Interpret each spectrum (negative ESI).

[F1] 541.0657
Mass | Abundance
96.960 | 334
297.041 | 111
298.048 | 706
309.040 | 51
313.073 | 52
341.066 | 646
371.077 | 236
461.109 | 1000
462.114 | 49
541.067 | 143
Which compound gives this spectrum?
Ion C22H21O14S-, likely [M-H]- of C22H22O14S; structure open. Collision energy 27.5.
Structure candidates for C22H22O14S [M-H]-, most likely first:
  COc1cc(-c2cc(=O)c3c(O)cc(O)c(C4OC(CO)C(O)C(OS(=O)(=O)O)C4O)c3o2)ccc1O (in silico), p=0.07
  COc1cc(-c2cc(=O)c3c(O)c(C4OC(CO)C(O)C(OS(=O)(=O)O)C4O)c(O)cc3o2)ccc1O (in silico), p=0.04
  COc1cc(-c2cc(=O)c3c(O)cc(O)c(C4OC(CO)C(O)C(O)C4OS(=O)(=O)O)c3o2)ccc1O (in silico), p=0.03
  not listed, p=0.86

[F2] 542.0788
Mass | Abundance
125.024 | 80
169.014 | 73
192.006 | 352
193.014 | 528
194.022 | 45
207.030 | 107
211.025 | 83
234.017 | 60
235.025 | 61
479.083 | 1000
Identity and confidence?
Formula only (level 4): C21H21NO16, [M-H]-. Collision energy 27.5.

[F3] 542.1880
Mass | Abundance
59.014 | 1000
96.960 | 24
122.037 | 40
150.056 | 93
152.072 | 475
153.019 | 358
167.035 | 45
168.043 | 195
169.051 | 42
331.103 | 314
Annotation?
Formula only (level 4): ion C24H32NO13-; adduct uncertain. Collision energy 27.5.

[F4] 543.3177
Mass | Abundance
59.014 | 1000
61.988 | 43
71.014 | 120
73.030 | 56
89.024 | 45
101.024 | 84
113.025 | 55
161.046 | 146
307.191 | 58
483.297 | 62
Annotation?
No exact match. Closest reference: Darutoside, CC1(C(O)CO)C=C2CCC3C(C)(C)C(OC4OC(CO)C(O)C(O)C4O)CCC3(C)C2CC1 ([M+HCOO]- 529.3018), shifted by +14.0157 (+CH2). That gives C27H46O8 ([M+HCOO]-). Likely change: one more CH2 (methylated form or homolog). The scaffold is a hypothesis. Collision energy 27.5.

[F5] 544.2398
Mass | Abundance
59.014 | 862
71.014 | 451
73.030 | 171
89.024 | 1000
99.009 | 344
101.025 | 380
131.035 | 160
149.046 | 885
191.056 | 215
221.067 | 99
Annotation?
Ion formula probably C25H38NO12-. Collision energy 27.5.

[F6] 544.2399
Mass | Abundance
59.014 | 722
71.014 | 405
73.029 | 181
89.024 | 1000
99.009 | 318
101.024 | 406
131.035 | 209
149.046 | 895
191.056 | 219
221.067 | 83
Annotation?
Ion formula probably C25H38NO12-. Collision energy 27.5.

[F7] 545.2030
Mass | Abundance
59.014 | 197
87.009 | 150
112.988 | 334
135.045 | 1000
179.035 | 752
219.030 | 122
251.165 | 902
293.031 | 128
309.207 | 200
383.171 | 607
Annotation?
Ion formula probably C28H33O11-. Collision energy 27.5.

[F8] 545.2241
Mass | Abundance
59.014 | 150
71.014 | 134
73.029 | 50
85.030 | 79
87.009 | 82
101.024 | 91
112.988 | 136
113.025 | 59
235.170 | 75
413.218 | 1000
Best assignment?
Ion formula C25H37O13-; adduct and structure open. Collision energy 27.5.

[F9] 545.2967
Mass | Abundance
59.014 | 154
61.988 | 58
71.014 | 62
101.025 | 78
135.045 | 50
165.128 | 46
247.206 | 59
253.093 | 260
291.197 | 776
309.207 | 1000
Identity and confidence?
Ion formula C27H45O11-; adduct and structure open. Collision energy 27.5.

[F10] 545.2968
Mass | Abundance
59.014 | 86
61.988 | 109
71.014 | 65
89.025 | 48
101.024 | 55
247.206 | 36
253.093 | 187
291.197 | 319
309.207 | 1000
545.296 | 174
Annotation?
Ion formula C27H45O11-; adduct and structure open. Collision energy 27.5.

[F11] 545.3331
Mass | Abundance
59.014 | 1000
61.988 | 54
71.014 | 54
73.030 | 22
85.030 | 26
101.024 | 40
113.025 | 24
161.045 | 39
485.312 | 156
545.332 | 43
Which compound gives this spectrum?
Ion formula C28H49O10-; adduct and structure open. Collision energy 27.5.

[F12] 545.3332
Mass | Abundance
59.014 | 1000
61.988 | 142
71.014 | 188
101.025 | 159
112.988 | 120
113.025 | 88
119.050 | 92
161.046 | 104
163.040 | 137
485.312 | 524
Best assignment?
Ion formula C28H49O10-; adduct and structure open. Collision energy 27.5.

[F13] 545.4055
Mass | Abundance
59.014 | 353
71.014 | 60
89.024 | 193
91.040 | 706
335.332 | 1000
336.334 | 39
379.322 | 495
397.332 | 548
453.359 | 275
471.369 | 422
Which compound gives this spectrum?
Ion formula C30H57O8-; adduct and structure open. Class: Glycerolipids. Collision energy 27.5.

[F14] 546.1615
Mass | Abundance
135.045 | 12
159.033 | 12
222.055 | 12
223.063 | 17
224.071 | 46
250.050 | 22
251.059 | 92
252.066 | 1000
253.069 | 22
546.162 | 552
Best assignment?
Unassigned. Collision energy 27.5.

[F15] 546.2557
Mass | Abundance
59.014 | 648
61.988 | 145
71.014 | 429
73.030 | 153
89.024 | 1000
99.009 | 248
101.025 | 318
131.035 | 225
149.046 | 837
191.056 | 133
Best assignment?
Precursor ion composition C25H40NO12-; no structure assigned. Collision energy 27.5.

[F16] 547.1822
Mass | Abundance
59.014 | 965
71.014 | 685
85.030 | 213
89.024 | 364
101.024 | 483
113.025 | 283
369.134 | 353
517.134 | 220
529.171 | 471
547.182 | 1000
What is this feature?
Ion C27H31O12-, likely [M-H]- of C27H32O12; structure open. Collision energy 27.5.
Structure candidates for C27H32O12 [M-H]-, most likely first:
  COc1cc(-c2oc3c(OC)cc(C=CCO)cc3c2COC2OC(CO)C(O)C(O)C2O)cc(OC)c1O, p=0.27
  not listed, p=0.73

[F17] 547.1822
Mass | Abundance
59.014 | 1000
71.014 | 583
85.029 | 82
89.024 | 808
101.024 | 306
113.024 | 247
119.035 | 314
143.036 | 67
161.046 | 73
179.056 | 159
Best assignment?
Ion C27H31O12-, likely [M-H]- of C27H32O12; structure open. Collision energy 27.5.
Structure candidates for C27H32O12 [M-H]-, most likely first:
  COc1cc(-c2oc3c(OC)cc(C=CCO)cc3c2COC2OC(CO)C(O)C(O)C2O)cc(OC)c1O, p=0.14
  not listed, p=0.86

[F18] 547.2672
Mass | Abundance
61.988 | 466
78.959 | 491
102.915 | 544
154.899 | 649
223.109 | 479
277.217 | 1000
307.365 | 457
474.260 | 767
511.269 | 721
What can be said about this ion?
Unassigned. Collision energy 27.5.

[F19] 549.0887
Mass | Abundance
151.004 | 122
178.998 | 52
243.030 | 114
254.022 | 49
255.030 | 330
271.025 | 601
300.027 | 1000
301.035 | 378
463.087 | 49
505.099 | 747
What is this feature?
Ion C24H21O15-, likely [M-H]- of C24H22O15; structure open. Class: Flavonoids. Collision energy 27.5.
Structure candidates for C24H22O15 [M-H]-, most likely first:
  Quercetin 3-O-malonylglucoside, O=C(O)CC(=O)OCC1OC(Oc2c(-c3ccc(O)c(O)c3)oc3cc(O)cc(O)c3c2=O)C(O)C(O)C1O, p=0.30
  O=C(O)CC(=O)OC1C(Oc2c(-c3ccc(O)c(O)c3)oc3cc(O)cc(O)c3c2=O)OC(CO)C(O)C1O, p=0.08
  O=C(O)CC(=O)OC1C(O)C(CO)OC(Oc2c(-c3ccc(O)c(O)c3)oc3cc(O)cc(O)c3c2=O)C1O, p=0.06
  not listed, p=0.56

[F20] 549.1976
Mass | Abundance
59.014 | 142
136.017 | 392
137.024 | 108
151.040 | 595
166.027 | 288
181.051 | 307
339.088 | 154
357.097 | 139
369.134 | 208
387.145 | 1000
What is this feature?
Ion C27H33O12-, likely [M-H]- of C27H34O12; structure open. Class: Lignan glycosides. Collision energy 27.5.
Structure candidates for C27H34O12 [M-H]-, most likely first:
  Eucommin A, COc1cc(C2OCC3C(c4cc(OC)c(OC5OC(CO)C(O)C(O)C5O)c(OC)c4)OCC23)ccc1O, p=0.16
  Isoeucommin A, COc1cc(C2OCC3C(c4cc(OC)c(O)c(OC)c4)OCC23)ccc1OC1OC(CO)C(O)C(O)C1O, p=0.06
  not listed, p=0.78

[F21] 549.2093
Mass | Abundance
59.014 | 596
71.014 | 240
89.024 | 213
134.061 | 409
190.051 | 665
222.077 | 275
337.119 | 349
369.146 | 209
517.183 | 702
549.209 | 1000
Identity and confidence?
Ion C26H33N2O11-, likely [M-H]- of C26H34N2O11; structure open. Collision energy 27.5.

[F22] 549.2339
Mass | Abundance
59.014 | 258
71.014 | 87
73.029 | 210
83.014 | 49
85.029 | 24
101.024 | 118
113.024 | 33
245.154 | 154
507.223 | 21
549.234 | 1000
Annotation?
Ion formula C28H37O11-; adduct and structure open. Collision energy 27.5.

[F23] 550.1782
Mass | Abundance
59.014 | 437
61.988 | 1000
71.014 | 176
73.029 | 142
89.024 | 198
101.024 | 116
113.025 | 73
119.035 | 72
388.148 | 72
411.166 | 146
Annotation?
Precursor ion composition C22H32NO15-; no structure assigned. Collision energy 27.5.

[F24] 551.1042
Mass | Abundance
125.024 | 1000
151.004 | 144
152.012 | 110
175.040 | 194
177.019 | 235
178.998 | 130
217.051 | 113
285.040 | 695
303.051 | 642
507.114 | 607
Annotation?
Ion C24H23O15-, likely [M-H]- of C24H24O15; structure open. Class: Flavonoids. Collision energy 27.5.
Structure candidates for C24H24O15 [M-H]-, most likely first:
  O=C(O)CC(=O)OCC1OC(Oc2cc(O)c3c(c2)OC(c2ccc(O)c(O)c2)C(O)C3=O)C(O)C(O)C1O (in silico), p=0.07
  O=C(O)CC(=O)OCC1OC(Oc2cc(C3Oc4cc(O)cc(O)c4C(=O)C3O)ccc2O)C(O)C(O)C1O (in silico), p=0.03
  not listed, p=0.90

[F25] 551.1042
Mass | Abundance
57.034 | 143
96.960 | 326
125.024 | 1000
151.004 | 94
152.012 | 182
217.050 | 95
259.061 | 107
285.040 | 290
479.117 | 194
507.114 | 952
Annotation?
Ion C24H23O15-, likely [M-H]- of C24H24O15; structure open. Class: Flavonoids. Collision energy 27.5.
Structure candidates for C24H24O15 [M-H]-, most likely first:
  O=C(O)CC(=O)OCC1OC(Oc2cc(O)c3c(c2)OC(c2ccc(O)c(O)c2)C(O)C3=O)C(O)C(O)C1O (in silico), p=0.07
  O=C(O)CC(=O)OCC1OC(Oc2cc(C3Oc4cc(O)cc(O)c4C(=O)C3O)ccc2O)C(O)C(O)C1O (in silico), p=0.03
  not listed, p=0.90

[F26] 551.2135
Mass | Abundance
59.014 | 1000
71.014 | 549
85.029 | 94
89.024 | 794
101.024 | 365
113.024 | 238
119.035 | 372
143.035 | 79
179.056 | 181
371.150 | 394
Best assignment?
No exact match. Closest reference: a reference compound, CC(C)=CCc1cc(OC2OC(CO)C(O)C(O)C2O)cc(CC=C(C)C)c1C(O)C(=O)O ([M-H]- 465.2130), shifted by +86.0004 (+C3H2O3). Formula C27H36O12, [M-H]-. Treat the relationship as a lead only. Collision energy 27.5.

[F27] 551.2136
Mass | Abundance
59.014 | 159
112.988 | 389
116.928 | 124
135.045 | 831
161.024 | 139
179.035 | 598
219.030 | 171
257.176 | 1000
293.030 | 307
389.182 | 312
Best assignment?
Ion formula C27H35O12-; adduct and structure open. Collision energy 27.5.

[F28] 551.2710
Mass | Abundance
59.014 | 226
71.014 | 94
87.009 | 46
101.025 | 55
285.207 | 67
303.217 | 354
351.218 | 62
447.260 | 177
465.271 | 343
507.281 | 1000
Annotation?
Ion formula C25H43O13-; adduct and structure open. Collision energy 27.5.

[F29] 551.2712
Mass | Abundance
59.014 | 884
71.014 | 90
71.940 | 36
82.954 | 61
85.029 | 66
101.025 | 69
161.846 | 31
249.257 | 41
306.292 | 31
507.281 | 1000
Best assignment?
Ion formula C25H43O13-; adduct and structure open. Collision energy 27.5.

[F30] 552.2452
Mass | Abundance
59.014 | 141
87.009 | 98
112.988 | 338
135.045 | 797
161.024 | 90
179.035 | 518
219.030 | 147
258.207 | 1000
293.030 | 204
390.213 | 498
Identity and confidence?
Ion formula probably C27H38NO11-. Collision energy 27.5.

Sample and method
Organism listed for the study: Sagittaria trifolia
Mass spectrometer: Q Exactive
Data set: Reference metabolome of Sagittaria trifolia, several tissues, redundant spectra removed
